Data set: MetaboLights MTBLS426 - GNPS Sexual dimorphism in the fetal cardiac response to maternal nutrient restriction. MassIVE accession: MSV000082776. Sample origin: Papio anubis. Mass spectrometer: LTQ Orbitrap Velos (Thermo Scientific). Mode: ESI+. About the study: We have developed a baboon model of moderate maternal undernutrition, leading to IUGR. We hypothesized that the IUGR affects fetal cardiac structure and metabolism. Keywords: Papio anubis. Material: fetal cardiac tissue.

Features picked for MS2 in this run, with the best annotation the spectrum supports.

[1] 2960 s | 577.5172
95.085,38 [C7H11+]; 97.101,16 [C7H13+]; 109.101,26 [C8H13+]; 111.117,7 [C8H15+]; 121.101,11 [C9H13+]; 123.117,14 [C9H15+]
135.117,11 [C10H15+]; 239.237,12 [C16H31O+]; 265.253,16 [C18H33O+]; 577.518,100 [C37H69O4+ precursor]
Result: Ion formula C37H69O4+; adduct and structure open. Class: Glycerolipids. (p = 1.00)

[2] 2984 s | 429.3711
149.096,6 [C10H13O+]; 163.112,19 [C11H15O+]; 165.091,100 [C10H13O2+]; 177.091,10 [C11H13O2+]; 191.107,11 [C12H15O2+]; 205.122,16 [C13H17O2+]
219.138,12 [C14H19O2+]; 233.154,8 [C15H21O2+]; 401.342,5 [C27H45O2+ (loss of C2H4)]; 429.372,61 [C29H49O2+ precursor]
Result: Ion formula C29H49O2+; adduct and structure open. Class: Prenol lipids. (p = 0.99)

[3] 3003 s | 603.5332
95.085,43 [C7H11+]; 97.101,13 [C7H13+]; 109.101,28 [C8H13+]; 121.101,14 [C9H13+]; 123.117,18 [C9H15+]; 135.117,11 [C10H15+]
137.132,10 [C10H17+]; 263.237,8 [C18H31O+]; 265.253,7 [C18H33O+]; 603.534,100 [C39H71O4+ precursor]
Result: C39H71O4+; most likely C39H72O5 as [M+H-H2O]+. No structure assigned. Class: Glycerolipids. (p = 0.92)

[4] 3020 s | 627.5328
91.054,20 [C7H7+]; 93.070,12 [C7H9+]; 95.085,31 [C7H11+]; 105.070,16 [C8H9+]; 109.101,18 [C8H13+]; 119.085,22 [C9H11+]
133.101,18 [C10H13+]; 203.179,22 [C15H23+]; 341.305,100 [C21H41O3+]; 627.534,41 [C41H71O4+ precursor]
Result: C41H71O4+; most likely C41H72O5 as [M+H-H2O]+. No structure assigned. Class: Glycerolipids. (p = 0.95)

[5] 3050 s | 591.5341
93.070,12 [C7H9+]; 95.085,100 [C7H11+]; 97.101,44 [C7H13+]; 107.085,13 [C8H11+]; 109.101,63 [C8H13+]; 111.117,14 [C8H15+]
121.101,26 [C9H13+]; 123.117,26 [C9H15+]; 135.117,21 [C10H15+]; 149.133,13 [C11H17+]
Result: C38H71O4+; most likely C38H72O5 as [M+H-H2O]+. No structure assigned. Class: Glycerolipids. (p = 0.94)

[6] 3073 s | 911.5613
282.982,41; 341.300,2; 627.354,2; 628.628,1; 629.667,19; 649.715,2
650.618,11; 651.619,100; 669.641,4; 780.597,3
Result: No confident match or formula.

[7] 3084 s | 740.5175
95.085,7 [C7H11+]; 109.101,5 [C8H13+]; 121.101,3; 123.117,5 [C9H15+]; 184.073,38 [C5H15NO4P+]; 245.226,3
263.237,12 [C18H31O+]; 306.279,6 [C20H36NO+]; 337.274,5 [C21H37O3+]; 599.503,100 [C39H67O4+]
Result: Ion formula C41H75NO8P+; adduct and structure open. Class: Glycerophospholipids. (p = 1.00)

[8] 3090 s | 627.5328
91.054,8 [C7H7+]; 95.085,15 [C7H11+]; 105.070,7 [C8H9+]; 109.101,10 [C8H13+]; 119.086,13 [C9H11+]; 133.101,10 [C10H13+]
203.179,18 [C15H23+]; 341.305,100 [C21H41O3+]; 395.316,8 [C24H43O4+]; 627.534,86 [C41H71O4+ precursor]
Result: C41H71O4+; most likely C41H72O5 as [M+H-H2O]+. No structure assigned. Class: Glycerolipids. (p = 0.95)

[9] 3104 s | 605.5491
95.085,32 [C7H11+]; 97.101,16 [C7H13+]; 109.101,24 [C8H13+]; 111.117,9 [C8H15+]; 121.101,10 [C9H13+]; 123.117,12 [C9H15+]
135.117,9 [C10H15+]; 265.253,17 [C18H33O+]; 267.268,7 [C18H35O+]; 605.551,100 [C39H73O4+ precursor]
Result: C39H73O4+; most likely C39H74O5 as [M+H-H2O]+. No structure assigned. Class: Glycerolipids. (p = 0.95)

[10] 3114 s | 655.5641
91.054,30 [C7H7+]; 93.070,24 [C7H9+]; 95.085,57 [C7H11+]; 105.070,34 [C8H9+]; 109.101,37 [C8H13+]; 119.086,41 [C9H11+]
123.117,21 [C9H15+]; 133.101,30 [C10H13+]; 203.180,25 [C15H23+]; 655.567,100 [C43H75O4+ precursor]
Result: C43H75O4+; most likely C43H76O5 as [M+H-H2O]+. No structure assigned. Class: Glycerolipids. (p = 0.97)

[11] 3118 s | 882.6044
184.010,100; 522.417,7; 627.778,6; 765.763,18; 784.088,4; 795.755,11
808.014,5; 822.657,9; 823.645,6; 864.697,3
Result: Unknown.

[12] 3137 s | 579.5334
95.085,100 [C7H11+]; 97.101,30 [C7H13+]; 109.101,60 [C8H13+]; 111.117,11 [C8H15+]; 123.117,29 [C9H15+]; 137.132,10 [C10H17+]
151.148,5 [C11H19+]; 239.237,6 [C16H31O+]; 267.268,3; 579.535,20 [C37H71O4+ precursor]
Result: Ion formula C37H71O4+; adduct and structure open. Class: Glycerolipids. (p = 1.00)

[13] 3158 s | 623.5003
91.054,51 [C7H7+]; 93.070,32 [C7H9+]; 95.085,59 [C7H11+]; 105.070,31 [C8H9+]; 109.101,38 [C8H13+]; 117.070,32 [C9H9+]
119.085,37 [C9H11+]; 131.085,47 [C10H11+]; 145.101,29 [C11H13+]; 623.504,100 [C41H67O4+ precursor]
Result: C41H67O4+; most likely C41H68O5 as [M+H-H2O]+. No structure assigned. Class: Glycerolipids. (p = 0.96)

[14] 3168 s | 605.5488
95.085,33 [C7H11+]; 97.101,17 [C7H13+]; 109.101,24 [C8H13+]; 111.117,10 [C8H15+]; 121.101,10 [C9H13+]; 123.117,12 [C9H15+]
135.117,10 [C10H15+]; 247.242,7 [C18H31+]; 265.252,17 [C18H33O+]; 605.551,100 [C39H73O4+ precursor]
Result: C39H73O4+; most likely C39H74O5 as [M+H-H2O]+. No structure assigned. Class: Glycerolipids. (p = 0.95)

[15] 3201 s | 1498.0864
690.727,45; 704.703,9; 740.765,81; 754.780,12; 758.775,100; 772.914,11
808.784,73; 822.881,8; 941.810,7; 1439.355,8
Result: No confident match or formula.

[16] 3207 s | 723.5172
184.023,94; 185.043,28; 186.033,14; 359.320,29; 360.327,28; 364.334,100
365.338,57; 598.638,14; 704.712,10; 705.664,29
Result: No confident match or formula.

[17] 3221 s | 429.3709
149.096,6 [C10H13O+]; 163.112,19 [C11H15O+]; 165.091,100 [C10H13O2+]; 177.091,7 [C11H13O2+]; 191.107,9 [C12H15O2+]; 205.122,14 [C13H17O2+]
219.138,11 [C14H19O2+]; 233.154,6 [C15H21O2+]; 401.342,7 [C27H45O2+ (loss of C2H4)]; 429.372,86 [C29H49O2+ precursor]
Result: Ion formula C29H49O2+; adduct and structure open. Class: Prenol lipids. (p = 0.98)

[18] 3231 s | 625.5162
91.054,36 [C7H7+]; 93.070,30 [C7H9+]; 95.085,58 [C7H11+]; 105.070,31 [C8H9+]; 109.101,34 [C8H13+]; 119.085,41 [C9H11+]
121.101,34 [C9H13+]; 133.101,30 [C10H13+]; 339.289,100 [C21H39O3+]; 625.518,83 [C41H69O4+ precursor]
Result: C41H69O4+; most likely C41H70O5 as [M+H-H2O]+. No structure assigned. Class: Glycerolipids. (p = 0.98)

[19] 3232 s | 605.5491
95.085,49 [C7H11+]; 97.101,26 [C7H13+]; 109.101,35 [C8H13+]; 111.117,14 [C8H15+]; 121.101,20 [C9H13+]; 123.117,19 [C9H15+]
135.117,21 [C10H15+]; 149.133,10 [C11H17+]; 265.253,21 [C18H33O+]; 605.551,100 [C39H73O4+ precursor]
Result: Ion formula C39H73O4+; adduct and structure open. Class: Glycerolipids. (p = 1.00)

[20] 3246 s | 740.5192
95.085,3; 119.085,3; 184.073,27 [C5H15NO4P+]; 203.179,6 [C15H23+]; 239.237,4 [C16H31O+]; 313.273,42 [C19H37O3+]
330.279,4 [C22H36NO+]; 361.274,2; 367.284,3; 599.503,100 [C39H67O4+]
Result: Ion formula C41H75NO8P+; adduct and structure open. Class: Glycerophospholipids. (p = 1.00)

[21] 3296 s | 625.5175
91.054,78 [C7H7+]; 93.070,47 [C7H9+]; 95.085,100 [C7H11+]; 105.070,58 [C8H9+]; 109.101,52 [C8H13+]; 119.085,63 [C9H11+]
131.085,53 [C10H11+]; 133.101,38 [C10H13+]; 341.305,71 [C21H41O3+]; 625.519,49 [C41H69O4+ precursor]
Result: C41H69O4+; most likely C41H70O5 as [M+H-H2O]+. No structure assigned. Class: Glycerolipids. (p = 0.95)

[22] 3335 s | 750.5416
95.085,15 [C7H11+]; 119.086,18 [C9H11+]; 121.101,13 [C9H13+]; 133.101,14 [C10H13+]; 203.180,18 [C15H23+]; 292.300,20 [C20H38N+]
361.274,95 [C23H37O3+]; 364.262,20; 387.290,100 [C25H39O3+]; 390.277,39
Result: Ion formula C43H77NO7P+; adduct and structure open. Class: Glycerophospholipids. (p = 1.00)

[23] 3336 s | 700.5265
95.085,6 [C7H11+]; 109.101,4 [C8H13+]; 121.101,2 [C9H13+]; 123.117,3 [C9H15+]; 133.101,2 [C10H13+]; 263.237,3 [C18H31O+]
266.284,12 [C18H36N+]; 313.274,3 [C19H37O3+]; 337.274,100 [C21H37O3+]; 364.261,16
Result: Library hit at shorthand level: PE O-34:3 | C39H74NO7P | [M+H]+. Compound class: ether phosphatidylethanolamine.

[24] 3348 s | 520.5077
224.237,1; 236.238,13 [C16H30N+]; 252.269,12 [C17H34N+]; 254.248,2; 256.264,2; 264.269,100 [C18H34N+]
282.279,19 [C18H36NO+]; 490.499,2; 502.500,3; 520.509,7 [C34H66NO2+ precursor]
Result: [M+H-H2O]+ of Cer 18:1;O2/16:0, C34H67NO3 (rule-based lipid annotation).

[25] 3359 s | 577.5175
95.085,62 [C7H11+]; 97.101,25 [C7H13+]; 109.101,42 [C8H13+]; 121.101,21 [C9H13+]; 123.117,21 [C9H15+]; 135.117,20 [C10H15+]
149.132,12 [C11H17+]; 239.237,15 [C16H31O+]; 265.252,25 [C18H33O+]; 577.518,100 [C37H69O4+ precursor]
Result: Ion formula C37H69O4+; adduct and structure open. Class: Glycerolipids. (p = 1.00)

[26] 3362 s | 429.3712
149.096,11 [C10H13O+]; 163.112,17 [C11H15O+]; 165.091,100 [C10H13O2+]; 175.112,6 [C12H15O+]; 177.091,15 [C11H13O2+]; 191.107,16 [C12H15O2+]
205.122,17 [C13H17O2+]; 219.138,10 [C14H19O2+]; 233.153,5 [C15H21O2+]; 429.372,5 [C29H49O2+ precursor]
Result: Ion formula C29H49O2+; adduct and structure open. Class: Prenol lipids. (p = 0.99).
Possible structures (probability): 12% Cc1c(C)c2c(c(C)c1O)C=CC(C)(CCCC(C)CCCC(C)CCCC(C)C)O2 as [M+H]+ | 9% Tocopherylquinone, CC1=C(C)C(=O)C(CCC(C)(O)CCCC(C)CCCC(C)CCCC(C)C)=C(C)C1=O as [M+H-H2O]+ | 4% Cc1c(C)c2c(c(C)c1O)CCC(C)(CCCC(C)CCCC(C)CCCC(C)(C)O)O2 as [M+H-H2O]+ | 3% 13-hydroxy-alpha-tocopherol, Cc1c(C)c2c(c(C)c1O)CCC(C)(CCCC(C)CCCC(C)CCCC(C)CO)O2 as [M+H-H2O]+ | 72% something else

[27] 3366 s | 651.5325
91.054,97 [C7H7+]; 93.070,62 [C7H9+]; 95.085,100 [C7H11+]; 105.070,59 [C8H9+]; 109.101,63 [C8H13+]; 117.070,60 [C9H9+]
119.086,61 [C9H11+]; 131.086,86 [C10H11+]; 145.101,51 [C11H13+]; 651.535,45 [C43H71O4+ precursor]
Result: C43H71O4+; most likely C43H72O5 as [M+H-H2O]+. No structure assigned. Class: Glycerolipids. (p = 0.95)

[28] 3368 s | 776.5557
91.054,8 [C7H7+]; 93.070,8 [C7H9+]; 95.085,10 [C7H11+]; 105.070,7 [C8H9+]; 107.085,7 [C8H11+]; 119.085,8 [C9H11+]
121.101,7 [C9H13+]; 292.300,17 [C20H38N+]; 387.289,100 [C25H39O3+]; 390.277,22
Result: Ion formula C45H79NO7P+; adduct and structure open. Class: Glycerophospholipids. (p = 1.00)

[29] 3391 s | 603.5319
95.085,55 [C7H11+]; 97.101,31 [C7H13+]; 109.101,38 [C8H13+]; 111.117,18 [C8H15+]; 121.101,41 [C9H13+]; 135.117,41 [C10H15+]
149.133,21 [C11H17+]; 247.242,20 [C18H31+]; 265.253,45 [C18H33O+]; 603.535,100 [C39H71O4+ precursor]
Result: C39H71O4+; most likely C39H72O5 as [M+H-H2O]+. No structure assigned. Class: Glycerolipids. (p = 0.96)

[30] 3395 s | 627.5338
91.054,9 [C7H7+]; 95.085,16 [C7H11+]; 105.070,9 [C8H9+]; 109.101,10 [C8H13+]; 119.086,13 [C9H11+]; 133.101,11 [C10H13+]
203.180,19 [C15H23+]; 341.305,100 [C21H41O3+]; 395.316,9 [C24H43O4+]; 627.535,86 [C41H71O4+ precursor]
Result: C41H71O4+; most likely C41H72O5 as [M+H-H2O]+. No structure assigned. Class: Glycerolipids. (p = 0.95)

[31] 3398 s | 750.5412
91.054,13 [C7H7+]; 93.070,12 [C7H9+]; 119.086,16 [C9H11+]; 131.086,13 [C10H11+]; 266.284,12 [C18H36N+]; 294.316,15 [C20H40N+]
359.258,64 [C23H35O3+]; 364.261,21; 387.290,100 [C25H39O3+]; 392.292,25
Result: Ion formula C43H77NO7P+; adduct and structure open. Class: Glycerophospholipids. (p = 1.00)

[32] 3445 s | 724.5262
105.070,4; 119.085,6 [C9H11+]; 121.101,4; 129.055,5 [C6H9O3+]; 133.101,4 [C10H13+]; 203.179,12 [C15H23+]
266.284,7 [C18H36N+]; 269.227,7 [C20H29+]; 361.274,100 [C23H37O3+]; 364.261,29 [C18H39NO4P+]
Result: Ion formula C41H75NO7P+; adduct and structure open. Class: Glycerophospholipids. (p = 1.00)

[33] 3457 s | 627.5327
91.054,28 [C7H7+]; 93.070,16 [C7H9+]; 95.085,39 [C7H11+]; 105.070,22 [C8H9+]; 109.101,25 [C8H13+]; 119.085,31 [C9H11+]
133.101,26 [C10H13+]; 203.179,22 [C15H23+]; 341.305,100 [C21H41O3+]; 627.534,31 [C41H71O4+ precursor]
Result: C41H71O4+; most likely C41H72O5 as [M+H-H2O]+. No structure assigned. Class: Glycerolipids. (p = 0.95)

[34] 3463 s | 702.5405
95.085,5 [C7H11+]; 109.101,4; 121.101,4; 265.253,4; 266.284,11 [C18H36N+]; 313.274,28 [C19H37O3+]
339.290,100 [C21H39O3+]; 340.293,4; 364.261,16; 390.277,4 [C20H41NO4P+]
Result: C39H77NO7P+; most likely C39H76NO7P as [M+H]+. No structure assigned. Class: Glycerophospholipids. (p = 0.97)

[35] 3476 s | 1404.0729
95.085,15 [C7H11+]; 109.101,10 [C8H13+]; 121.101,8 [C9H13+]; 135.117,11 [C10H15+]; 149.132,7 [C11H17+]; 266.284,21 [C18H36N+]
279.268,13 [C19H35O+]; 313.273,17 [C19H37O3+]; 339.290,100 [C21H39O3+]; 364.261,14
Result: [2M+H]+ of PE O-34:2, C39H76NO7P. This ion alone may not settle the call. (p = 0.90)

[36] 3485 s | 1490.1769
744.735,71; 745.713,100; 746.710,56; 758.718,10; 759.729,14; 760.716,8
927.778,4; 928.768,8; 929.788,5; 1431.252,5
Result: No annotation.

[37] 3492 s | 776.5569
164.008,3; 184.073,100 [C5H15NO4P+]; 185.077,19; 186.078,6; 385.274,23 [C25H37O3+]; 392.293,5
634.526,2; 635.526,2; 732.502,4; 733.509,5
Result: Ion formula C45H79NO7P+; adduct and structure open. Class: Glycerophospholipids. (p = 0.99)

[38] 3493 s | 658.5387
93.070,7 [C7H9+]; 95.085,13 [C7H11+]; 109.101,9 [C8H13+]; 119.085,6 [C9H11+]; 131.086,8 [C10H11+]; 133.101,7 [C10H13+]
145.101,7 [C11H13+]; 257.248,8 [C16H33O2+]; 313.274,100 [C19H37O3+]; 385.274,17 [C25H37O3+]
Result: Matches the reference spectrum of DG 16:0_22:6: C41H68O5, ion [M+NH4]+. (diacylglycerol)
